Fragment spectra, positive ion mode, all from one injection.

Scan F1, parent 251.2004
251.2004: 439 (C16H27O2+ (precursor))
233.1894: 162
215.1796: 202 (C16H23+ (loss of 2 H2O))
191.1790: 336 (C14H23+ (loss of C2H4O2))
163.1117: 142 (C11H15O+ (loss of C5H12O))
159.1171: 148
151.0753: 398 (C9H11O2+)
149.1326: 165 (C11H17+)
149.0963: 354 (C10H13O+)
147.1167: 139 (C11H15+)
145.1013: 169
135.1172: 354 (C10H15+)
135.0803: 368 (C9H11O+)
133.1013: 195 (C10H13+)
131.0856: 251 (C10H11+)
123.1172: 188 (C9H15+)
121.1014: 589 (C9H13+)
121.0649: 220 (C8H9O+)
119.0858: 195 (C9H11+)
109.1015: 524 (C8H13+)
107.0859: 815 (C8H11+)
105.0701: 200 (C8H9+)
97.1016: 143 (C7H13+)
97.0653: 290 (C6H9O+)
95.0860: 866 (C7H11+)
93.0703: 1000 (C7H9+)
91.0547: 210 (C7H7+)
83.0860: 243 (C6H11+)
81.0704: 930 (C6H9+)
79.0548: 421 (C6H7+)
71.0497: 137 (C4H7O+)
69.0705: 343 (C5H9+)
67.0549: 684 (C5H7+)
59.0499: 250 (C3H7O+)
57.0705: 167 (C4H9+)
55.0550: 224 (C4H7+)
Assignment: The ion is C16H27O2+. Retention time: 469 s.

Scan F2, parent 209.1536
209.1534: 910 (C13H21O2+ (precursor))
203.9383: 924
191.1425: 469
185.9277: 260
173.1326: 271 (C13H17+ (loss of 2 H2O))
165.1276: 1000 (C11H17O+ (loss of C2H4O))
163.1480: 168 (C12H19+ (loss of CH2O2))
153.0905: 169 (C9H13O2+ (loss of C4H8))
151.1116: 189 (C10H15O+ (loss of C3H6O))
149.1320: 382 (C11H17+ (loss of C2H4O2))
147.1164: 140 (C11H15+ (loss of C2H6O2))
139.0748: 141 (C8H11O2+ (loss of C5H10))
137.1322: 341 (C10H17+ (loss of C3H4O2))
135.1168: 354 (C10H15+ (loss of C3H6O2))
135.0807: 337 (C9H11O+ (loss of C4H10O))
133.1012: 254 (C10H13+ (loss of C3H8O2))
125.0593: 169 (C7H9O2+ (loss of C6H12))
123.1167: 231 (C9H15+ (loss of C4H6O2))
123.0806: 200 (C8H11O+ (loss of C5H10O))
121.1013: 385 (C9H13+ (loss of C4H8O2))
111.0806: 134 (C7H11O+ (loss of C6H10O))
109.1013: 771 (C8H13+)
109.0649: 788 (C7H9O+)
107.0857: 562 (C8H11+)
95.0862: 751 (C7H11+)
95.0495: 327 (C6H7O+)
93.0702: 390 (C7H9+)
85.0654: 181 (C5H9O+)
83.0859: 203 (C6H11+)
81.0705: 683 (C6H9+)
79.0546: 149 (C6H7+)
71.0495: 186 (C4H7O+)
69.0706: 604 (C5H9+)
67.0548: 241 (C5H7+)
57.0705: 197 (C4H9+)
55.0549: 254 (C4H7+)
Assignment: The ion is C13H21O2+. Retention time: 466 s.

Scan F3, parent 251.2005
251.1989: 243 (C16H27O2+ (precursor))
233.1534: 244
207.1380: 194 (C13H19O2+ (loss of C3H8))
191.1795: 215 (C14H23+ (loss of C2H4O2))
189.1269: 180
177.0914: 205
151.0754: 799 (C9H11O2+)
149.1319: 171 (C11H17+)
149.0960: 446 (C10H13O+)
145.1013: 168
135.1169: 294 (C10H15+)
135.0808: 286 (C9H11O+)
133.1015: 150 (C10H13+)
131.0859: 190 (C10H11+)
123.1170: 238 (C9H15+)
123.0809: 153 (C8H11O+)
121.1015: 458 (C9H13+)
121.0649: 191 (C8H9O+)
119.0859: 220 (C9H11+)
109.1014: 345 (C8H13+)
107.0859: 707 (C8H11+)
105.0704: 209 (C8H9+)
99.0810: 183 (C6H11O+)
97.0653: 144 (C6H9O+)
95.0860: 721 (C7H11+)
93.0704: 781 (C7H9+)
85.1016: 203 (C6H13+)
83.0859: 190 (C6H11+)
81.0704: 1000 (C6H9+)
79.0547: 272 (C6H7+)
71.0861: 223 (C5H11+)
69.0705: 318 (C5H9+)
67.0549: 528 (C5H7+)
59.0498: 212 (C3H7O+)
57.0706: 219 (C4H9+)
55.0549: 172 (C4H7+)
Assignment: The ion is C16H27O2+. Retention time: 464 s.

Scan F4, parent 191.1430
191.1431: 1000 (C13H19O+ (precursor))
176.1201: 13
173.1324: 175 (C13H17+ (loss of H2O))
163.1485: 40 (C12H19+ (loss of CO))
163.1113: 13
161.0957: 18 (C11H13O+ (loss of C2H6))
158.1091: 21
149.1324: 76 (C11H17+ (loss of C2H2O))
149.0960: 52 (C10H13O+ (loss of C3H6))
147.1169: 153 (C11H15+ (loss of C2H4O))
145.1013: 45 (C11H13+ (loss of C2H6O))
135.1170: 107 (C10H15+ (loss of C3H4O))
135.0805: 100 (C9H11O+ (loss of C4H8))
133.1014: 79 (C10H13+ (loss of C3H6O))
131.0858: 78 (C10H11+ (loss of C3H8O))
123.0806: 28 (C8H11O+ (loss of C5H8))
121.1014: 154 (C9H13+ (loss of C4H6O))
121.0650: 105 (C8H9O+ (loss of C5H10))
119.0856: 27 (C9H11+ (loss of C4H8O))
109.1016: 85 (C8H13+ (loss of C5H6O))
109.0651: 27 (C7H9O+ (loss of C6H10))
107.0859: 139 (C8H11+ (loss of C5H8O))
105.0702: 33 (C8H9+ (loss of C5H10O))
97.0652: 19 (C6H9O+ (loss of C7H10))
95.0859: 61 (C7H11+ (loss of C6H8O))
93.0704: 98 (C7H9+ (loss of C6H10O))
91.0547: 17 (C7H7+)
83.0858: 18 (C6H11+)
83.0496: 24 (C5H7O+)
81.0705: 53 (C6H9+)
79.0547: 31 (C6H7+)
69.0705: 113 (C5H9+)
67.0548: 23 (C5H7+)
57.0704: 23 (C4H9+)
55.0549: 23
55.0186: 14 (C3H3O+)
Assignment: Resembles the [M+H]+ spectrum of b-Caryophyllene oxide (C=C1CCC2OC2(C)CCC2C1CC2(C)C, m/z 221.1900); the precursor differs by -C2H6. Formula C13H18O, [M+H]+. The formula is firmer than the structure. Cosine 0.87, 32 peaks. Retention time: 471 s.

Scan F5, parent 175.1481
175.1479: 729 (C13H19+ (precursor))
157.1012: 38
147.1169: 99 (C11H15+ (loss of C2H4))
133.1013: 1000 (C10H13+ (loss of C3H6))
131.0856: 33
119.0857: 335 (C9H11+ (loss of C4H8))
107.0859: 26
105.0701: 113 (C8H9+ (loss of C5H10))
95.0862: 67 (C7H11+ (loss of C6H8))
93.0702: 29
91.0544: 57 (C7H7+ (loss of C6H12))
81.0705: 77 (C6H9+ (loss of C7H10))
69.0706: 56 (C5H9+)
55.0548: 35
Assignment: The ion is C13H19+. Retention time: 462 s.

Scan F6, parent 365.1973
348.1712: 270 (C21H22N3O2+ (loss of NH3))
333.1432: 56
322.1551: 1000 (C19H20N3O2+ (loss of C2H5N))
320.1752: 96
295.1451: 432 (C18H19N2O2+ (loss of C3H6N2))
294.1616: 79 (C18H20N3O+ (loss of C3H5NO))
283.1435: 277
267.1479: 59
266.1151: 54
257.1285: 259 (C15H17N2O2+)
249.1813: 47
238.1230: 91 (C16H16NO+)
230.1287: 59 (C13H16N3O+)
229.1339: 144 (C14H17N2O+)
228.1142: 145 (C13H14N3O+)
223.0975: 49 (C13H11N4+)
212.1080: 48 (C14H14NO+)
200.1185: 67 (C12H14N3+)
109.1020: 44 (C8H13+)
109.0765: 218 (C6H9N2+)
83.0607: 59 (C4H7N2+)
82.9473: 54
79.0550: 40 (C6H7+)
Assignment: Level 4: C21H24N4O2 | [M+H]+. Retention time: 471 s.

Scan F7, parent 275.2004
275.2003: 1000 (C18H27O2+ (precursor))
257.1883: 240
239.1781: 167
229.1939: 119
219.2149: 177
215.1794: 297 (C16H23+ (loss of C2H4O2))
187.1115: 104 (C13H15O+ (loss of C5H12O))
173.1327: 199 (C13H17+)
171.1167: 114 (C13H15+)
163.1118: 104 (C11H15O+)
161.1322: 196 (C12H17+)
161.0959: 119 (C11H13O+)
159.1168: 272 (C12H15+)
157.1008: 154 (C12H13+)
149.0957: 195 (C10H13O+)
147.1162: 393 (C11H15+)
145.1012: 316 (C11H13+)
135.1170: 289 (C10H15+)
133.1014: 421 (C10H13+)
131.0857: 327 (C10H11+)
121.1013: 345 (C9H13+)
119.0858: 413 (C9H11+)
117.0700: 144 (C9H9+)
109.1012: 157 (C8H13+)
107.0856: 278 (C8H11+)
105.0702: 384 (C8H9+)
97.0651: 107 (C6H9O+)
95.0860: 362 (C7H11+)
93.0703: 472 (C7H9+)
91.0549: 217 (C7H7+)
81.0704: 321 (C6H9+)
79.0546: 176 (C6H7+)
71.0495: 124 (C4H7O+)
69.0704: 154 (C5H9+)
67.0549: 265 (C5H7+)
55.0548: 104 (C4H7+)
Assignment: The ion is C18H27O2+. Class: Fatty Acyls. Retention time: 461 s.

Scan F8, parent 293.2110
293.2116: 414 (C18H29O3+ (precursor))
275.2003: 631
257.1884: 271
185.1325: 239
173.1313: 245
171.1171: 287
163.1119: 249 (C11H15O+)
161.1320: 339 (C12H17+)
159.1167: 384 (C12H15+)
151.1113: 229 (C10H15O+)
147.1165: 407 (C11H15+)
145.1013: 528 (C11H13+)
137.0963: 366 (C9H13O+)
135.1168: 435 (C10H15+)
135.0804: 241 (C9H11O+)
133.1010: 499 (C10H13+)
131.0856: 502 (C10H11+)
125.0962: 244 (C8H13O+)
123.0806: 486 (C8H11O+)
121.1013: 781 (C9H13+)
119.0858: 649 (C9H11+)
109.1013: 598 (C8H13+)
109.0651: 296 (C7H9O+)
107.0858: 700 (C8H11+)
105.0702: 552 (C8H9+)
97.0652: 378 (C6H9O+)
95.0859: 864 (C7H11+)
93.0704: 762 (C7H9+)
91.0547: 459 (C7H7+)
83.0859: 303 (C6H11+)
81.0704: 1000 (C6H9+)
79.0548: 530 (C6H7+)
71.0498: 402 (C4H7O+)
69.0704: 813 (C5H9+)
67.0549: 752 (C5H7+)
55.0549: 293 (C4H7+)
Assignment: The ion is C18H29O3+. Retention time: 469 s.

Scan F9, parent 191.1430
191.1431: 472 (C13H19O+ (precursor))
173.1325: 357 (C13H17+ (loss of H2O))
158.1093: 31
149.1327: 40 (C11H17+ (loss of C2H2O))
149.0962: 40
147.1169: 39
145.1012: 59 (C11H13+ (loss of C2H6O))
135.1170: 45 (C10H15+ (loss of C3H4O))
135.0806: 106 (C9H11O+ (loss of C4H8))
133.1012: 76 (C10H13+ (loss of C3H6O))
131.0856: 267 (C10H11+ (loss of C3H8O))
121.1014: 114 (C9H13+ (loss of C4H6O))
119.0859: 27
109.1015: 1000 (C8H13+ (loss of C5H6O))
109.0652: 59 (C7H9O+ (loss of C6H10))
107.0860: 85 (C8H11+ (loss of C5H8O))
105.0702: 66 (C8H9+ (loss of C5H10O))
95.0861: 75 (C7H11+ (loss of C6H8O))
95.0496: 50 (C6H7O+ (loss of C7H12))
93.0705: 56 (C7H9+ (loss of C6H10O))
85.0652: 20
81.0705: 50 (C6H9+)
79.0548: 20
71.0497: 63 (C4H7O+)
69.0705: 48 (C5H9+)
67.0548: 79 (C5H7+)
Assignment: The ion is C13H19O+. Retention time: 459 s.

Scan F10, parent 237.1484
237.1478: 1000 (C14H21O3+ (precursor))
219.1374: 156
213.9218: 174
201.9217: 91
191.1434: 65 (C13H19O+ (loss of CH2O2))
181.0856: 191 (C10H13O3+ (loss of C4H8))
177.1266: 150
173.1330: 68 (C13H17+ (loss of CH2O2 + H2O))
163.0758: 107 (C10H11O2+ (loss of C4H10O))
161.0965: 63 (C11H13O+ (loss of C3H8O2))
159.1169: 339 (C12H15+ (loss of C2H6O3))
139.0753: 71 (C8H11O2+ (loss of C6H10O))
137.0589: 66
135.1172: 99 (C10H15+)
135.0801: 129 (C9H11O+)
133.1012: 104 (C10H13+)
131.0856: 83 (C10H11+)
121.1011: 205 (C9H13+)
121.0649: 100 (C8H9O+)
119.0852: 72 (C9H11+)
111.0808: 62 (C7H11O+)
109.1012: 169 (C8H13+)
109.0649: 139 (C7H9O+)
107.0859: 231 (C8H11+)
105.0698: 72 (C8H9+)
99.0443: 57 (C5H7O2+)
95.0858: 194 (C7H11+)
95.0493: 102 (C6H7O+)
93.0700: 132 (C7H9+)
85.0649: 60 (C5H9O+)
85.0287: 83 (C4H5O2+)
81.0704: 306 (C6H9+)
79.0547: 105 (C6H7+)
67.0547: 74 (C5H7+)
57.0705: 95 (C4H9+)
55.9350: 107
Assignment: The ion is C14H21O3+. Retention time: 460 s.

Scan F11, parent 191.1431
191.1430: 742 (C13H19O+ (precursor))
173.1324: 443 (C13H17+ (loss of H2O))
167.9778: 37
163.1478: 43 (C12H19+ (loss of CO))
158.1093: 62
149.1325: 84 (C11H17+ (loss of C2H2O))
149.0959: 86 (C10H13O+ (loss of C3H6))
147.1168: 90 (C11H15+ (loss of C2H4O))
145.1010: 151 (C11H13+ (loss of C2H6O))
139.9836: 35
135.1170: 214 (C10H15+ (loss of C3H4O))
135.0806: 313 (C9H11O+ (loss of C4H8))
133.1014: 142 (C10H13+ (loss of C3H6O))
131.0855: 334 (C10H11+ (loss of C3H8O))
123.1166: 38
123.0805: 35
121.1013: 326 (C9H13+ (loss of C4H6O))
121.0652: 64 (C8H9O+ (loss of C5H10))
119.0861: 69 (C9H11+ (loss of C4H8O))
109.1015: 1000 (C8H13+ (loss of C5H6O))
109.0651: 104 (C7H9O+ (loss of C6H10))
107.0859: 271 (C8H11+ (loss of C5H8O))
105.0702: 103 (C8H9+ (loss of C5H10O))
95.0861: 183 (C7H11+ (loss of C6H8O))
95.0497: 50 (C6H7O+ (loss of C7H12))
93.0703: 177 (C7H9+ (loss of C6H10O))
91.0544: 41 (C7H7+)
90.9480: 45
83.0863: 48 (C6H11+)
81.0705: 151 (C6H9+)
79.0547: 119 (C6H7+)
71.0496: 52 (C4H7O+)
69.0705: 72 (C5H9+)
67.0548: 167 (C5H7+)
57.0706: 57 (C4H9+)
55.0549: 60 (C4H7+)
Assignment: The ion is C13H19O+. Retention time: 465 s.

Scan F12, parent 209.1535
209.1530: 338 (C13H21O2+ (precursor))
203.9382: 453
191.1430: 857 (C13H19O+ (loss of H2O))
185.9277: 121
173.1324: 264 (C13H17+ (loss of 2 H2O))
165.1274: 549 (C11H17O+ (loss of C2H4O))
163.1486: 50 (C12H19+ (loss of CH2O2))
151.1118: 153 (C10H15O+ (loss of C3H6O))
149.1324: 174 (C11H17+ (loss of C2H4O2))
149.0959: 62 (C10H13O+ (loss of C3H8O))
147.1169: 88 (C11H15+ (loss of C2H6O2))
145.1010: 51 (C11H13+ (loss of C2H8O2))
139.0755: 49 (C8H11O2+ (loss of C5H10))
135.1167: 84 (C10H15+ (loss of C3H6O2))
135.0805: 394 (C9H11O+ (loss of C4H10O))
133.1011: 157 (C10H13+ (loss of C3H8O2))
131.0857: 171 (C10H11+ (loss of C3H10O2))
123.1170: 84 (C9H15+ (loss of C4H6O2))
123.0807: 198 (C8H11O+ (loss of C5H10O))
121.1014: 211 (C9H13+ (loss of C4H8O2))
119.0857: 62 (C9H11+ (loss of C4H10O2))
111.0807: 49 (C7H11O+ (loss of C6H10O))
109.1015: 1000 (C8H13+)
109.0650: 593 (C7H9O+)
107.0858: 287 (C8H11+)
105.0700: 98 (C8H9+)
95.0858: 202 (C7H11+)
95.0496: 234 (C6H7O+)
93.0701: 169 (C7H9+)
85.0652: 49 (C5H9O+)
83.0857: 63 (C6H11+)
81.0704: 144 (C6H9+)
71.0495: 118 (C4H7O+)
69.0704: 126 (C5H9+)
67.0548: 133 (C5H7+)
57.0705: 57 (C4H9+)
Assignment: The ion is C13H21O2+. Retention time: 460 s.

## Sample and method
Organism or sample type: Phormidium molle SAG 26.99
Acquired on: Q Exactive HF
This injection: extract: solid-phase extraction of supernatant; method: C18 reverse phase, positive ESI, Q Exactive HF; material: culture supernatant (SPE)
Project: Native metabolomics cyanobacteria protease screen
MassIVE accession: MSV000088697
